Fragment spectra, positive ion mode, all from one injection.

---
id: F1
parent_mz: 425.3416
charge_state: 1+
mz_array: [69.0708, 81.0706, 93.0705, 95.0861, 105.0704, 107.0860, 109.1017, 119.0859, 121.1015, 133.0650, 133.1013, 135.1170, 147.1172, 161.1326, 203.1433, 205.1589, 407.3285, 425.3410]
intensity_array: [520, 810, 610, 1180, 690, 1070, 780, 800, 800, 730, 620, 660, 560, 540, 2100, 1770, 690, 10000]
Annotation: C29H45O2+; most likely C29H44O2 as [M+H]+. No structure assigned. Class: Prenol lipids. Energy setting: 27.5.
Peak formulas, by exact mass: 425.3410 = precursor; 205.1589 = C14H21O+; 203.1433 = C14H19O+; 161.1326 = C12H17+; 147.1172 = C11H15+; 135.1170 = C10H15+; 133.1013 = C10H13+; 133.0650 = C9H9O+; 121.1015 = C9H13+; 119.0859 = C9H11+; 109.1017 = C8H13+; 107.0860 = C8H11+; 105.0704 = C8H9+; 95.0861 = C7H11+; 93.0705 = C7H9+; 81.0706 = C6H9+; 69.0708 = C5H9+

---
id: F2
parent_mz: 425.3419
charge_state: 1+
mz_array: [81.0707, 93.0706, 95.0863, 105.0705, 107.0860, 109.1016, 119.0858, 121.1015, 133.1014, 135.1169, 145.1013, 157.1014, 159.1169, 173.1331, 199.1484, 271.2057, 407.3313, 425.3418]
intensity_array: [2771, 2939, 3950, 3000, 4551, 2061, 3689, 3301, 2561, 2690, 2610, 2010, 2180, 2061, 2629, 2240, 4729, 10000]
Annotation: The ion is C29H45O2+. Energy setting: 27.5.
Peak formulas, by exact mass: 425.3418 = precursor; 407.3313 = C29H43O+; 271.2057 = C19H27O+; 199.1484 = C15H19+; 173.1331 = C13H17+; 159.1169 = C12H15+; 157.1014 = C12H13+; 145.1013 = C11H13+; 135.1169 = C10H15+; 133.1014 = C10H13+; 121.1015 = C9H13+; 119.0858 = C9H11+; 109.1016 = C8H13+; 107.0860 = C8H11+; 105.0705 = C8H9+; 95.0863 = C7H11+; 93.0706 = C7H9+; 81.0707 = C6H9+

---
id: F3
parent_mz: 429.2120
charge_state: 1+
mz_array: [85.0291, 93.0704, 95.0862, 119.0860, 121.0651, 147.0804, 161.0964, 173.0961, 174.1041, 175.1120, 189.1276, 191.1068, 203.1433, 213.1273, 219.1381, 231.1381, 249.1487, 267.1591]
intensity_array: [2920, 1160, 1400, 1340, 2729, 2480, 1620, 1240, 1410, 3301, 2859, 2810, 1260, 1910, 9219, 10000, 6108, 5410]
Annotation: C21H33O9+; most likely C21H32O9 as [M+H]+. No structure assigned. Energy setting: 27.5.
Peak formulas, by exact mass: 267.1591 = C15H23O4+; 249.1487 = C15H21O3+; 231.1381 = C15H19O2+; 219.1381 = C14H19O2+; 213.1273 = C15H17O+; 203.1433 = C14H19O+; 191.1068 = C12H15O2+; 189.1276 = C13H17O+; 175.1120 = C12H15O+; 174.1041 = C12H14O+•; 173.0961 = C12H13O+; 161.0964 = C11H13O+; 147.0804 = C10H11O+; 121.0651 = C8H9O+; 119.0860 = C9H11+; 95.0862 = C7H11+; 93.0704 = C7H9+; 85.0291 = C4H5O2+

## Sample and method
Species named by the depositors: Forsythia viridissima
Mass spectrometer: Q Exactive
Project: Reference metabolome of Forsythia viridissima, several tissues, redundant spectra removed
